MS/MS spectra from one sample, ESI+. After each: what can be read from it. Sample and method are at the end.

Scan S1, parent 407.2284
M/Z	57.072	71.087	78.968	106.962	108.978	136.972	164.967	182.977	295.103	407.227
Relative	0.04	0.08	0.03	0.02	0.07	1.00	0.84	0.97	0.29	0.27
Likely formula C20H38O4S2 ([M+H]+, ion C20H39O4S2+). RT = 3.9 min.
Peak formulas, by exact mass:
108.978: C2H5OS2+
136.972: C3H5O2S2+
164.967: C4H5O3S2+
182.977: C4H7O4S2+
295.103: C12H23O4S2+
407.227: C20H39O4S2+ (precursor)
Chance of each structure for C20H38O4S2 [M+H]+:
0.36 CCCCC(CC)COC(=O)CSSCC(=O)OCC(CC)CCCC
0.05 CCCCC(C)CCOC(=O)CSSCC(=O)OCCC(C)CCCC
0.05 CC(C)CCC(C)COC(=O)CSSCC(=O)OCC(C)CCC(C)C
0.04 octyl 2-[(2-octoxy-2-oxoethyl)disulfanyl]acetate, CCCCCCCCOC(=O)CSSCC(=O)OCCCCCCCC
0.04 CCCC(C)C(C)COC(=O)CSSCC(=O)OCC(C)C(C)CCC
0.46 something else

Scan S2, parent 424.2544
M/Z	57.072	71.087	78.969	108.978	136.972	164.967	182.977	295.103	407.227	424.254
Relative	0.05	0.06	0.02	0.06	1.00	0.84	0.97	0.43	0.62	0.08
Likely formula C20H38O4S2 ([M+NH4]+, ion C20H42NO4S2+). RT = 3.9 min.
Peak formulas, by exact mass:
108.978: C2H5OS2+
136.972: C3H5O2S2+
164.967: C4H5O3S2+
182.977: C4H7O4S2+
295.103: C12H23O4S2+
407.227: C20H39O4S2+
424.254: C20H42NO4S2+ (precursor)
Chance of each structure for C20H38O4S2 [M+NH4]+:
0.29 CCCCC(CC)COC(=O)CSSCC(=O)OCC(CC)CCCC
0.14 CC(C)CCCCCOC(=O)CSSCC(=O)OCCCCCC(C)C
0.07 octyl 2-[(2-octoxy-2-oxoethyl)disulfanyl]acetate, CCCCCCCCOC(=O)CSSCC(=O)OCCCCCCCC
0.04 CCCCC(C)CCOC(=O)CSSCC(=O)OCCC(C)CCCC
0.03 CC(C)CCC(C)COC(=O)CSSCC(=O)OCC(C)CCC(C)C
0.43 something else

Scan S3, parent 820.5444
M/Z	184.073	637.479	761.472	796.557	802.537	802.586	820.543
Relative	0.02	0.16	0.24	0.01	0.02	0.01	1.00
Likely formula C44H80NO9P ([M+Na]+, ion C44H80NNaO9P+). RT = 4.5 min.
Peak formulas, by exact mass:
761.472: C41H71NaO9P+
802.537: C44H78NNaO8P+
820.543: C44H80NNaO9P+ (precursor)

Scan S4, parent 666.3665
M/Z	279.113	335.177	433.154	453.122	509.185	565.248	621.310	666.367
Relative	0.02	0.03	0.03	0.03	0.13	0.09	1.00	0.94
Unassigned. RT = 4.7 min

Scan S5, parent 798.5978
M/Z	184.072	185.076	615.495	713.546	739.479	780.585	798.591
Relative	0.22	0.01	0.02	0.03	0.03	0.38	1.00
No annotation. RT = 5.6 min

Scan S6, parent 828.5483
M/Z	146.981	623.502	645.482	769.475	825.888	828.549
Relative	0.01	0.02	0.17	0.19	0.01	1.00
Likely formula C46H80NO8P ([M+Na]+, ion C46H80NNaO8P+). Likely class: Glycerophospholipids. RT = 6.3 min.
Peak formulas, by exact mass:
769.475: C43H71NaO8P+
828.549: C46H80NNaO8P+ (precursor)

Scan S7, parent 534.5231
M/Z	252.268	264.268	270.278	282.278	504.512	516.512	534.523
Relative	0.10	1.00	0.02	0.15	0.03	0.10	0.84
Composition C35H68NO2+; not identified further. RT = 7.1 min.
Peak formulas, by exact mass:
252.268: C17H34N+
264.268: C18H34N+
282.278: C18H36NO+
516.512: C35H66NO+
534.523: C35H68NO2+ (precursor)

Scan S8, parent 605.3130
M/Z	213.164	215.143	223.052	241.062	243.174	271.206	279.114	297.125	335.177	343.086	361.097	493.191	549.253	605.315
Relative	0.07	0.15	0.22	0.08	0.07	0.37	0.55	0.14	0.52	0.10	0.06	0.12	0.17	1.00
Level 3: C33H50O6P2 | [M+H]+ | Bis (2,4-di-tert-butylphenyl) pentaerythritol diphosphite or isomer | CC(C)(C)c1ccc(OP2OCC3(CO2)COP(Oc2ccc(C(C)(C)C)cc2C(C)(C)C)OC3)c(C(C)(C)C)c1. RT = 7.3 min.
Peak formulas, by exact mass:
213.164: C16H21+
215.143: C15H19O+
223.052: C11H12O3P+
243.174: C17H23O+
271.206: C19H27O+
335.177: C19H28O3P+
605.315: C33H51O6P2+ (precursor)

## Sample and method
Source: Ovis aries
Study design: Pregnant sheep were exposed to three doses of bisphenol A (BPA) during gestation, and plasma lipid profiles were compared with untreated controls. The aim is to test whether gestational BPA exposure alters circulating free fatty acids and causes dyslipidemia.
Dose: medium
Material: plasma
Treatment: gestational BPA
Title: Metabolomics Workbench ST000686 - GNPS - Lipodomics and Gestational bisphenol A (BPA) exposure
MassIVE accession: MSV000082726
